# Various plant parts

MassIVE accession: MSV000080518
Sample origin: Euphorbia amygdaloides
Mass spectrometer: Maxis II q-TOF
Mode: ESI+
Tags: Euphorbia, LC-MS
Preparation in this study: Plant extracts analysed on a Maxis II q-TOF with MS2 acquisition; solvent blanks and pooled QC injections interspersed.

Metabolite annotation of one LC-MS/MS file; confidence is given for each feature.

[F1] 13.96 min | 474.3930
95.0849 96 C7H11+
99.0793 87 C6H11O+
109.1010 134 C8H13+
123.1143 90
135.1214 72
137.1310 72 C10H17+
139.1140 90
161.1303 59
163.1461 214
171.0996 62 C9H15O3+
189.1609 62
191.1779 140 C14H23+
205.1938 280 C15H25+
219.2114 191
273.2563 203 C20H33+
299.2719 362 C22H35+
317.2830 363 C22H37O+
421.3429 133 C30H45O+
423.3600 71
438.3399 64
438.3647 62
438.3849 60
439.3519 921
440.3582 175
456.3553 101 C30H48O3+•
457.3635 999 C30H49O3+
458.3710 217 C30H50O3+•
474.3892 265 precursor
Assignment: C30H52NO3+; most likely C30H48O3 as [M+NH4]+. No structure assigned.

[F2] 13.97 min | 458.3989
109.1004 71 C8H13+
121.0993 43
125.0956 39
127.1110 69 C8H15O+
135.1150 61
149.1326 70 C11H17+
159.1161 43 C12H15+
163.1469 44 C12H19+
173.1317 39
175.1462 42 C13H19+
177.1619 43 C13H21+
187.1471 53 C14H19+
189.1623 69 C14H21+
191.1787 376 C14H23+
201.1614 62
203.1775 67 C15H23+
205.1941 40 C15H25+
215.1789 108 C16H23+
217.1940 63 C16H25+
229.1944 79 C17H25+
233.1890 68 C16H25O+
247.2037 171 C17H27O+
259.2031 96 C18H27O+
405.3504 111 C30H45+
423.3595 999 C30H47O+
424.3630 222
441.3698 894 C30H49O2+
442.3748 209
Assignment: C30H52NO2+; most likely C30H48O2 as [M+NH4]+. No structure assigned.

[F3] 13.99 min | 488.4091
109.1012 89 C8H13+
121.1024 79
133.0995 75
135.1156 135 C10H15+
145.0996 60 C11H13+
147.1144 68
149.1342 89
161.1304 63
163.1468 69 C12H19+
175.1496 88
177.0519 83
177.1612 67
187.1485 84
189.1628 110 C14H21+
191.1780 364 C14H23+
192.1809 66
203.1772 172
217.1928 119
261.1837 60 C17H25O2+
351.2993 80
369.3096 64
371.2890 149
435.3608 79 C31H47O+
437.3685 70
453.3694 999 C31H49O2+
454.3715 184
471.3792 137 C31H51O3+
488.4112 126 precursor
Assignment: C31H54NO3+; most likely C31H50O3 as [M+NH4]+. No structure assigned.

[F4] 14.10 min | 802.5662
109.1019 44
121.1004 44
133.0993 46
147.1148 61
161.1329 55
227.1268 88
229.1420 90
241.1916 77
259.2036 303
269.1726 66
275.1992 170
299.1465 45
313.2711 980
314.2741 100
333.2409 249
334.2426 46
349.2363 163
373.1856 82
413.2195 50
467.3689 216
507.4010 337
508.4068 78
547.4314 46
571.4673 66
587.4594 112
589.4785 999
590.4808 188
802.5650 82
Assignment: Unknown.

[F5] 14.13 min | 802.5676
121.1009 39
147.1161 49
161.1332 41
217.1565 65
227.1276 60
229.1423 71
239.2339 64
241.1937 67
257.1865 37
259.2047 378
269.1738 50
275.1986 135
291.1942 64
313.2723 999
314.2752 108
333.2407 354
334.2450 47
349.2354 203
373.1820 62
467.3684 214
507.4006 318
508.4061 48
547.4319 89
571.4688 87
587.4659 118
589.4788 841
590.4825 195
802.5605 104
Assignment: Unassigned.

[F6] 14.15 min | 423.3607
95.0844 57 C7H11+
109.1019 71
121.1011 58
123.1154 74 C9H15+
147.1185 48
149.1332 71
161.1303 141
175.1462 82 C13H19+
187.1490 38
189.1629 53 C14H21+
191.1801 85
193.1578 239 C13H21O+
199.1461 35 C15H19+
201.1658 44
203.1846 35
205.1911 77
217.1569 59 C15H21O+
217.1955 108
219.1757 40
219.2082 63
231.1751 54
245.2250 105 C18H29+
327.2661 101 C23H35O+
328.2773 43
381.3120 72 C27H41O+
405.3492 310 C30H45+
406.3529 76
423.3576 999 precursor
Assignment: The ion is C30H47O+.

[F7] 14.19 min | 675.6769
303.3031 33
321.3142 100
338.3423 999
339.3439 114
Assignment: No confident match or formula.

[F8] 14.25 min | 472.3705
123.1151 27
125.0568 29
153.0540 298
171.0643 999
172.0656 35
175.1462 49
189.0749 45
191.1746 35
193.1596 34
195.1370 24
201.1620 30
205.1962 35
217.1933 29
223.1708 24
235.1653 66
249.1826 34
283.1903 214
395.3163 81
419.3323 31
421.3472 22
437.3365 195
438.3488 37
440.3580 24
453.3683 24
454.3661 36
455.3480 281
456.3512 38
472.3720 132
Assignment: No confident match or formula.

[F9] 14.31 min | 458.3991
95.0849 42 C7H11+
109.1002 55 C8H13+
149.1310 37
161.1330 50
163.1474 36
175.1463 77 C13H19+
177.1638 52 C13H21+
179.1425 70 C12H19O+
187.1470 52 C14H19+
193.1580 586 C13H21O+
194.1622 55
201.1626 40 C15H21+
203.1783 64 C15H23+
205.1581 48 C14H21O+
205.1935 131 C15H25+
217.1578 72 C15H21O+
219.2094 135 C16H27+
223.1667 41
231.1741 63 C16H23O+
231.2072 37
245.2265 41
405.3496 248 C30H45+
406.3525 53
423.3601 999 C30H47O+
424.3629 253
441.3708 267 C30H49O2+
442.3744 68
458.3933 93 precursor
Assignment: The ion is C30H52NO2+.

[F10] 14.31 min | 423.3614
95.0843 54 C7H11+
109.0995 81
121.1003 39
135.1153 36 C10H15+
161.1321 109
175.1475 85 C13H19+
179.1431 69
179.1780 37 C13H23+
187.1473 55 C14H19+
189.1644 38
191.1803 45
193.1583 330 C13H21O+
201.1623 56 C15H21+
203.1788 139 C15H23+
205.1594 46
205.1945 64 C15H25+
217.1573 60 C15H21O+
217.1947 48 C16H25+
219.1724 50 C15H23O+
219.2107 51
231.1731 89 C16H23O+
231.2100 71 C17H27+
245.2249 69 C18H29+
259.2045 36 C18H27O+
327.2668 45 C23H35O+
405.3492 251 C30H45+
406.3532 56
423.3602 999 precursor
Assignment: The ion is C30H47O+.

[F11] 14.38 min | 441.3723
95.0853 45 C7H11+
109.1007 107 C8H13+
121.0998 31
123.1168 63 C9H15+
137.1329 42
149.1307 51 C11H17+
163.1486 54
177.1629 52 C13H21+
179.1431 40
187.1479 44 C14H19+
189.1633 53 C14H21+
191.1797 72
193.1579 71 C13H21O+
201.1619 40 C15H21+
203.1780 109 C15H23+
205.1569 86 C14H21O+
205.1939 203 C15H25+
215.1791 35 C16H23+
217.1936 76 C16H25+
219.1768 36
219.2094 55 C16H27+
231.1735 53 C16H23O+
245.1877 35 C17H25O+
313.2511 32 C22H33O+
405.3480 83 C30H45+
423.3587 524 C30H47O+
424.3632 113
441.3706 999 precursor
Assignment: The ion is C30H49O2+.

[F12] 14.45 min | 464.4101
159.1157 23
189.1268 34
383.3651 123 C28H47+
386.3487 63
393.3506 185 C29H45+
394.3517 39
411.3610 999 C29H47O+
412.3631 206
429.3703 842 C29H49O2+
429.4272 46
430.3742 162
446.3778 21
464.4060 81 precursor
Assignment: C29H54NO3+; most likely C29H50O3 as [M+NH4]+. No structure assigned.

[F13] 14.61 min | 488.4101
109.0987 55
123.1169 41 C9H15+
135.1187 32
137.1314 39
149.1346 59
159.1159 56 C12H15+
163.1486 46
173.1307 34
177.1636 39
187.1476 58 C14H19+
191.1421 43 C13H19O+
191.1790 44 C14H23+
205.1550 82
205.1924 35
215.1428 35
217.1897 36
231.2119 38
233.2231 36
245.2242 33
311.2362 52
329.2450 44 C22H33O2+
351.2642 39
369.2724 55
435.3607 467 C31H47O+
436.3631 96
453.3709 999 C31H49O2+
454.3730 197
471.3781 122
Assignment: C31H54NO3+; most likely C31H50O3 as [M+NH4]+. No structure assigned.

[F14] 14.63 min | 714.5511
225.1477 37
233.2244 45 C17H29+
245.2251 60 C18H29+
250.2516 46 C17H32N+
262.2520 636 C18H32N+
263.2541 75
272.2555 73
280.2625 63 C18H34NO+
504.4749 116 C33H62NO2+
505.4811 21
516.4755 590 C34H62NO2+
517.4794 144
518.4901 80 C34H64NO2+
519.4929 25
534.4861 999 C34H64NO3+
535.4877 262
552.4953 33
696.5363 837 C40H74NO8+
697.5415 251
Assignment: C40H76NO9+; most likely C40H75NO9 as [M+H]+. No structure assigned.

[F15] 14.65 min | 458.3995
95.0864 42
109.1003 79 C8H13+
123.1153 51 C9H15+
135.1158 40
137.1315 36
163.1478 40 C12H19+
175.1482 35
177.1630 71 C13H21+
179.1427 279 C12H19O+
189.1630 43 C14H21+
191.1785 44 C14H23+
193.1567 112 C13H21O+
203.1788 76 C15H23+
205.1573 44 C14H21O+
205.1938 109 C15H25+
217.1935 51 C16H25+
219.1726 35
231.1767 39
245.1868 56
271.2397 49 C20H31+
405.3515 169
406.3531 36
413.3764 33
423.3590 999 C30H47O+
424.3628 242
440.3601 104
441.3700 599 C30H49O2+
442.3734 110
Assignment: C30H52NO2+; most likely C30H48O2 as [M+NH4]+. No structure assigned.

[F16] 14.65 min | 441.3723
95.0845 124 C7H11+
107.0864 57
109.1001 109 C8H13+
123.1171 38 C9H15+
133.0992 40
135.1138 43
137.1333 38
147.1165 45 C11H15+
149.1310 41 C11H17+
159.1158 44 C12H15+
163.1470 58 C12H19+
175.1454 38
177.1621 66 C13H21+
179.1395 79
189.1636 53 C14H21+
191.1782 115 C14H23+
193.1585 65 C13H21O+
203.1785 135 C15H23+
205.1585 94 C14H21O+
205.1949 143 C15H25+
217.1939 83 C16H25+
219.1774 75
219.2053 44
249.1843 39 C16H25O2+
405.3500 58 C30H45+
423.3601 433 C30H47O+
424.3634 102
441.3704 999 precursor
Assignment: The ion is C30H49O2+.

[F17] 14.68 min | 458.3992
95.0844 32
109.1002 58 C8H13+
111.1165 27
123.1160 30
135.1158 33
175.1493 31
177.1623 34
179.1434 115
193.1582 144 C13H21O+
203.1795 29
205.1578 40
205.1943 110 C15H25+
217.1582 34
217.1949 50 C16H25+
219.1733 36
219.2090 38
231.1732 33
245.1891 79 C17H25O+
245.2243 32
259.2019 28
271.2412 55 C20H31+
405.3503 153 C30H45+
406.3527 32
413.3734 49
423.3604 999 C30H47O+
424.3618 211
441.3700 548 C30H49O2+
442.3722 109
Assignment: C30H52NO2+; most likely C30H48O2 as [M+NH4]+. No structure assigned.

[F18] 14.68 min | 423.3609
95.0851 58 C7H11+
109.1003 89 C8H13+
111.1146 37
123.1179 55
137.1325 52 C10H17+
147.1176 35
163.1471 79 C12H19+
175.1459 43
177.1646 63
179.1437 68
191.1411 130 C13H19O+
191.1780 70 C14H23+
193.1567 89 C13H21O+
205.1582 83 C14H21O+
205.1950 110
217.1935 63 C16H25+
219.2104 44 C16H27+
231.1739 80 C16H23O+
231.2092 83 C17H27+
245.1886 243 C17H25O+
245.2224 40
259.2052 78 C18H27O+
271.2032 67 C19H27O+
271.2412 168 C20H31+
285.2223 39
327.2658 34 C23H35O+
405.3526 85
423.3593 999 precursor
Assignment: The ion is C30H47O+.

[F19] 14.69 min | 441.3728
95.0860 70
107.0858 29 C8H11+
109.1007 79 C8H13+
123.1153 46 C9H15+
135.1152 45 C10H15+
137.1311 39 C10H17+
147.1164 31 C11H15+
149.1311 42 C11H17+
161.1313 40
163.1473 42 C12H19+
175.1471 30 C13H19+
177.1639 44
179.1426 42 C12H19O+
189.1619 47 C14H21+
191.1788 85 C14H23+
193.1572 48 C13H21O+
201.1637 37
203.1781 113 C15H23+
205.1589 104
205.1939 192 C15H25+
217.1944 120 C16H25+
219.1751 33
219.2100 50 C16H27+
231.1721 38 C16H23O+
405.3504 69 C30H45+
423.3605 453 C30H47O+
424.3634 115
441.3701 999 precursor
Assignment: The ion is C30H49O2+.

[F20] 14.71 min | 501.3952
95.0875 87
107.0848 67 C8H11+
109.1003 84 C8H13+
119.0860 81
121.1003 94
135.1159 166 C10H15+
147.1147 106
149.1303 86
161.1337 89
163.1477 90 C12H19+
175.1485 111
177.1642 71
189.1638 74
191.1777 755 C14H23+
192.1793 141
193.1594 113
203.1778 120 C15H23+
205.1931 90 C15H25+
217.1938 73 C16H25+
245.1919 93
249.1831 108 C16H25O2+
383.3286 275 C27H43O+
384.3315 96
423.3575 867
424.3603 141
441.3686 999 C30H49O2+
442.3763 151 C30H50O2+•
501.3948 357 precursor
Assignment: The ion is C32H53O4+.

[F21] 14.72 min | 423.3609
95.0842 64 C7H11+
109.0989 47
121.1005 41
123.1167 49 C9H15+
135.1156 37 C10H15+
137.1309 56 C10H17+
149.1314 38 C11H17+
163.1456 42
177.1632 76 C13H21+
179.1427 38 C12H19O+
191.1428 85 C13H19O+
191.1773 67
193.1576 61 C13H21O+
203.1819 45
205.1570 66 C14H21O+
205.1933 48 C15H25+
217.1907 42
231.1732 74 C16H23O+
231.2089 43 C17H27+
245.1891 342 C17H25O+
246.1946 36
259.2055 72
271.2413 111 C20H31+
285.2169 65
313.2508 39 C22H33O+
327.2622 41
405.3514 111
423.3602 999 precursor
Assignment: The ion is C30H47O+.

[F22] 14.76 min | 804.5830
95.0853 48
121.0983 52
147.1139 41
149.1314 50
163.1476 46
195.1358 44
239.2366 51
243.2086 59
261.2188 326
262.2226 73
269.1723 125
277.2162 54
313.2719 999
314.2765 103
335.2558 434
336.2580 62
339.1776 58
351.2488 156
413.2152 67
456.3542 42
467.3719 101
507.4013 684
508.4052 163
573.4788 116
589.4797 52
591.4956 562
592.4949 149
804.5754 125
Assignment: No annotation.
